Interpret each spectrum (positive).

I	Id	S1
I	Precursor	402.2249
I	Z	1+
133.065 = 100 = C9H9O+
251.128 = 71 = C14H19O4+
385.200 = 25 = C23H29O5+ loss of NH3
402.227 = 11 = precursor
235.132 = 4
Assignment: Best ion formula, uncertain: C23H32NO5+. Retention 0.9 min.

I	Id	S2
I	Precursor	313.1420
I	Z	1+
149.023 = 100 = C8H5O3+
91.055 = 81 = C7H7+
313.142 = 45 = precursor
205.086 = 28 = C12H13O3+
239.071 = 5 = C15H11O3+ loss of C4H10O
Assignment: The ion is C19H21O4+. Possibly formed in the source. Retention 1.1 min.

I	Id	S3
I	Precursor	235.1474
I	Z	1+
220.124 = 100 = C17H16+•
235.146 = 48 = precursor
205.101 = 39 = C16H13+ loss of C2H6
179.107 = 15
190.078 = 11
219.117 = 10 = C17H15+ loss of CH4
218.109 = 7
204.093 = 6
189.070 = 4
57.071 = 3
Assignment: Best ion formula, uncertain: C18H19+. Retention 1.9 min.

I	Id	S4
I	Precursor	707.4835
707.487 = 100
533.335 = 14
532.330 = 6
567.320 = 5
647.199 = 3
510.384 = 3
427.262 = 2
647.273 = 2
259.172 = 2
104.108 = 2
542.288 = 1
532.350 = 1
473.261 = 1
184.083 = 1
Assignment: No confident match or formula. Retention 1.9 min.

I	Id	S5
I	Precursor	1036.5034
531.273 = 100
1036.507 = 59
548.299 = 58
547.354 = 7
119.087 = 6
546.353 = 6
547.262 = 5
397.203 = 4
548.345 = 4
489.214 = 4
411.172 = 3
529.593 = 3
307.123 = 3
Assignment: No confident match or formula. Retention 2.2 min.

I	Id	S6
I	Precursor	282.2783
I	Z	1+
282.280 = 100 = precursor
247.241 = 12 = C18H31+ loss of H2O + NH3
265.252 = 10 = C18H33O+ loss of NH3
69.072 = 3
83.087 = 3
97.103 = 3
135.118 = 3 = C10H15+
57.073 = 3
95.087 = 2
125.094 = 2
55.056 = 2
111.118 = 2 = C8H15+
128.107 = 2 = C7H14NO+
156.136 = 2
Assignment: [M+H]+ of FA 18:1 amide, C18H35NO. Retention 2.7 min.

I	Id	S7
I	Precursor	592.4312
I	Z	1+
592.429 = 100 = precursor
184.073 = 12 = C5H15NO4P+
574.417 = 10
532.301 = 3
256.970 = 1
413.270 = 1
590.533 = 1
104.106 = 1
352.250 = 1
557.449 = 1
309.194 = 1
539.452 = 1
533.345 = 1
532.263 = 1
Assignment: LPC 23:1, C31H62NO7P, [M+H]+; lysophosphatidylcholine by its class-specific fragments. Retention 3.8 min.

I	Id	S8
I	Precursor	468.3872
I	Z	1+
468.387 = 100 = precursor
283.174 = 61 = C12H27O7+
133.086 = 17
451.352 = 15
89.060 = 8
177.111 = 4
451.374 = 4
195.125 = 4
239.141 = 4
433.401 = 3
331.316 = 3
408.362 = 3
88.115 = 3
427.348 = 3
Assignment: Likely formula C24H50O7 ([M+NH4]+, ion C24H54NO7+). Class: Organooxygen compounds. Retention 5.0 min.
Ranked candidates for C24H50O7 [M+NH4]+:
  18% Hexaethylene glycol monododecyl ether, CCCCCCCCCCCCOCCOCCOCCOCCOCCOCCO
  8% CCCCCCCCCCC(C)OCCOCCOCCOCCOCCOCCO (in silico)
  74% not listed

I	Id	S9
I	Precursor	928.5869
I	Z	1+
651.532 = 100 = C36H76O7P+
928.587 = 27 = precursor
911.559 = 16
Assignment: phosphatidylinositol; PI 40:6; C49H83O13P; [M+NH4]+. Retention 5.7 min.

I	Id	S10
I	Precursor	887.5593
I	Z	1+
627.533 = 100 = C41H71O4+
802.528 = 18
805.553 = 8
341.302 = 7
829.550 = 6
619.468 = 3
756.553 = 3
828.502 = 3
802.562 = 3
Assignment: Likely formula C47H83O13P ([M+H]+, ion C47H84O13P+). Class: Glycerophospholipids. Retention 5.9 min.

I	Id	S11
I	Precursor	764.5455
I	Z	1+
764.547 = 100 = precursor
579.533 = 76 = C37H71O4+
623.501 = 17 = C34H72O7P+
184.073 = 10 = C5H15NO4P+
Assignment: Likely formula C40H78NO10P ([M+H]+, ion C40H79NO10P+). Class: Glycerophospholipids. Retention 6.1 min.

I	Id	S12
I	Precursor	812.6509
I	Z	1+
184.073 = 100 = C5H15NO4P+
185.076 = 51
186.078 = 24
810.006 = 12
125.000 = 6 = C2H6O4P+
Assignment: The ion is best explained as C47H91NO7P+. Retention 6.9 min.

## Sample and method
Sample origin: Rattus norvegicus
Study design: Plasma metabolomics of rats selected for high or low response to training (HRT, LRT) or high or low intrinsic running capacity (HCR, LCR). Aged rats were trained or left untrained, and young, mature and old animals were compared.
Strain: high capacity runner (HCR)
Treatment: untrained control
Material: plasma
Sex: Male
Method: RP LC-QTOF
Time: 126 week of age
Project: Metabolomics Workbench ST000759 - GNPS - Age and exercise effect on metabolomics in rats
